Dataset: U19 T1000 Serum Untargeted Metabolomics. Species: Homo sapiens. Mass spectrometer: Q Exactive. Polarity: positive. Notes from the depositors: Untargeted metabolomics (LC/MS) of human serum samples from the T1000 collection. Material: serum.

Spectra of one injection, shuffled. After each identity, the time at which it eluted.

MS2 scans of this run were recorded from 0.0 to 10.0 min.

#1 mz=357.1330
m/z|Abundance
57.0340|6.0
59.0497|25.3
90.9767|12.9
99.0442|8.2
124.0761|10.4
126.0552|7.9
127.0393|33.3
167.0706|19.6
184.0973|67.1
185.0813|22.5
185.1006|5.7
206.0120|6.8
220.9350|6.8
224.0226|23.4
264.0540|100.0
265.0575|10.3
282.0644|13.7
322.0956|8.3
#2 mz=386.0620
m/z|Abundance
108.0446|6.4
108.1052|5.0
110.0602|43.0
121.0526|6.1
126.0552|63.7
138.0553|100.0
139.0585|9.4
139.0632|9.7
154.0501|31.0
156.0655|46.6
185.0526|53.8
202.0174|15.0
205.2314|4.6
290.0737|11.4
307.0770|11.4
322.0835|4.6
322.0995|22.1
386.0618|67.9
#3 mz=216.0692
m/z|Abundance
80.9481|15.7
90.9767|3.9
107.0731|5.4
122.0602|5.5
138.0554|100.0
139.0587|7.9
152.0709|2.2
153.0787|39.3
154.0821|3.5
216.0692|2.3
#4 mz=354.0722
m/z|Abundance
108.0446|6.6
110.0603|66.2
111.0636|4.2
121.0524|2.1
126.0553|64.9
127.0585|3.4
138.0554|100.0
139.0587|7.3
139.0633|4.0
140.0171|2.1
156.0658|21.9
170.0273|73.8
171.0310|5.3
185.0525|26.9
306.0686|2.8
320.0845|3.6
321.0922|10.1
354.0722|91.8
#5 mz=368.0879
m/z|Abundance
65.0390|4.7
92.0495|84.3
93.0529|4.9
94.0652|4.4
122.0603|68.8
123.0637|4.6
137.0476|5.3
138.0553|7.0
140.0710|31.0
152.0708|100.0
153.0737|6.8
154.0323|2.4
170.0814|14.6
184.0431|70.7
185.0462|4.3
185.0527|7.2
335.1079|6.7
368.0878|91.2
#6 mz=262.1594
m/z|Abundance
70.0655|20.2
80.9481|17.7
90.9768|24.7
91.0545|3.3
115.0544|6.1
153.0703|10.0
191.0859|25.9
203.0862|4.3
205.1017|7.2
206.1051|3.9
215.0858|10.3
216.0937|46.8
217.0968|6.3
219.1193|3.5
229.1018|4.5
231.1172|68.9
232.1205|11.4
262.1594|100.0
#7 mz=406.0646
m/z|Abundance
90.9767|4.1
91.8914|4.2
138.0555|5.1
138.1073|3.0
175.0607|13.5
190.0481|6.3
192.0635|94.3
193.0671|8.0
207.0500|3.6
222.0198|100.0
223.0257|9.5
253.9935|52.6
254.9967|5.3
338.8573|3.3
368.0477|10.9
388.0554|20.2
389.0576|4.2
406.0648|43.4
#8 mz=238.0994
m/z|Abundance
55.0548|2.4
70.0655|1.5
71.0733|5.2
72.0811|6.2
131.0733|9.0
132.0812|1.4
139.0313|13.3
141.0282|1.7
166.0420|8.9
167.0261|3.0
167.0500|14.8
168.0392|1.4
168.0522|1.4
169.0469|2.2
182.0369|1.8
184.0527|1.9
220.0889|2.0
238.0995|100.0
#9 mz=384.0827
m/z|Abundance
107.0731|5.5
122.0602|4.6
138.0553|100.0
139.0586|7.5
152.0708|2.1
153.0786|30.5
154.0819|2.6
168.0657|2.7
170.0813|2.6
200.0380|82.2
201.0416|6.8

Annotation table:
1 (357.1330): Level 2: topiramate | C12H21NO8S | [M+NH4]+ | CC1(C)OC2COC3(COS(N)(=O)=O)OC(C)(C)OC3C2O1 Isomers are not excluded. Eluted at 3.4 min.
Peak assignments: 57.0340: C3H5O+; 59.0497: C3H7O+; 99.0442: C5H7O2+; 124.0761: C7H10NO+; 126.0552: C6H8NO2+; 127.0393: C6H7O3+; 167.0706: C9H11O3+; 184.0973: C9H14NO3+; 185.0813: C9H13O4+; 224.0226: C6H10NO6S+; 264.0540: C9H14NO6S+; 282.0644: C9H16NO7S+; 322.0956: C12H20NO7S+
2 (386.0620): Ion C15H14F2N3O5S+, likely [M+H]+ of C15H13F2N3O5S; structure open. Class: Benzimidazoles. Eluted at 3.1 min.
Possible structures for C15H13F2N3O5S [M+H]+ (probability): COc1c(CS(=O)(=O)c2nc3ccc(OC(F)F)cc3[nH]2)[nH]ccc1=O (in silico) (0.18); other (0.82)
Peak assignments: 108.0446: C6H6NO+; 110.0602: C6H8NO+; 126.0552: C6H8NO2+; 138.0553: C7H8NO2+; 185.0526: C8H7F2N2O+; 202.0174: C7H8NO4S+; 290.0737: C14H10F2N3O2+; 307.0770: C14H11F2N3O3+•; 322.0995: C15H14F2N3O3+; 386.0618: C15H14F2N3O5S+ precursor
3 (216.0692): Ion C9H14NO3S+, likely [M+H]+ of C9H13NO3S; structure open. Eluted at 0.5 min.
Peak assignments: 122.0602: C7H8NO+; 138.0554: C7H8NO2+; 153.0787: C8H11NO2+•; 216.0692: C9H14NO3S+ precursor
4 (354.0722): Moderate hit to 4'-O-Demethyl pantoprazole sulfide, COc1c(CSc2nc3ccc(OC(F)F)cc3[nH]2)[nH]ccc1=O; C15H13F2N3O3S as [M+H]+. The formula is firmer than the structure. Eluted at 3.3 min.
Peak assignments: 108.0446: C6H6NO+; 110.0603: C6H8NO+; 126.0553: C6H8NO2+; 138.0554: C7H8NO2+; 170.0273: C7H8NO2S+; 185.0525: C8H7F2N2O+; 306.0686: C14H10F2N3O3+; 320.0845: C15H12F2N3O3+; 321.0922: C15H13F2N3O3+•; 354.0722: C15H14F2N3O3S+ precursor
5 (368.0879): [M+H]+ of Pantoprazole sulfide (C16H15F2N3O3S); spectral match. O(C)c1ccnc(CSc2nc3cc(OC(F)F)ccc3[nH]2)c1OC Regioisomers cannot be ruled out by MS2. Eluted at 3.4 min.
Peak assignments: 92.0495: C6H6N+; 94.0652: C6H8N+; 122.0603: C7H8NO+; 138.0553: C7H8NO2+ (piece *c1nccc(OC)c1OC); 152.0708: C8H10NO2+ (piece *Cc1nccc(OC)c1OC); 184.0431: C8H10NO2S+ (piece *SCc1nccc(OC)c1OC); 185.0527: C8H7F2N2O+ (piece *c1nc2cc(OC(F)F)ccc2[nH]1); 368.0878: C16H16F2N3O3S+ precursor
6 (262.1594): The ion is C19H20N+. Class: Dibenzocycloheptenes. Estimated probability 1.00. Eluted at 3.7 min.
Peak assignments: 70.0655: C4H8N+; 91.0545: C7H7+; 115.0544: C9H7+; 153.0703: C12H9+; 191.0859: C15H11+; 203.0862: C16H11+; 205.1017: C16H13+; 216.0937: C17H12+•; 231.1172: C18H15+; 262.1594: C19H20N+ precursor
7 (406.0646): Level 2: Pantoprazole | C16H15F2N3O4S | [M+Na]+ | O(C)c1ccnc(CS(=O)c2nc3ccc(OC(F)F)cc3[nH]2)c1OC Stereochemistry is not determined. Eluted at 3.2 min.
Peak assignments: 175.0607: C8H10NNaO2+•; 207.0500: C8H12FO3S+; 388.0554: C16H13F2N3NaO3S+; 406.0648: C16H15F2N3NaO4S+ precursor
8 (238.0994): Putatively Radafaxine (C13H18ClNO2, [M+H-H2O]+): CC1NC(C)(C)COC1(O)c1cccc(Cl)c1. Eluted at 2.7 min.
Peak assignments: 55.0548: C4H7+; 70.0655: C4H8N+; 72.0811: C4H10N+; 131.0733: C9H9N+•; 132.0812: C9H10N+; 139.0313: C8H8Cl+; 166.0420: C9H9ClN+; 167.0261: C9H8ClO+; 167.0500: C9H10ClN+•; 182.0369: C9H9ClNO+; 184.0527: C9H11ClNO+; 220.0889: C13H15ClN+; 238.0995: C13H17ClNO+ precursor
9 (384.0827): [M+H]+, C16H15F2N3O4S, COc1ccnc(CS(=O)c2nc3ccc(OC(F)F)cc3[nH]2)c1OC, Pantoprazole [level 2]. Eluted at 3.2 min.
Peak assignments: 122.0602: C7H8NO+; 138.0553: C7H8NO2+ (piece *c1nccc(OC)c1OC); 152.0708: C8H10NO2+ (piece *Cc1nccc(OC)c1OC); 153.0786: C8H11NO2+•; 200.0380: C8H10NO3S+ (piece *S(=O)Cc1nccc(OC)c1OC)
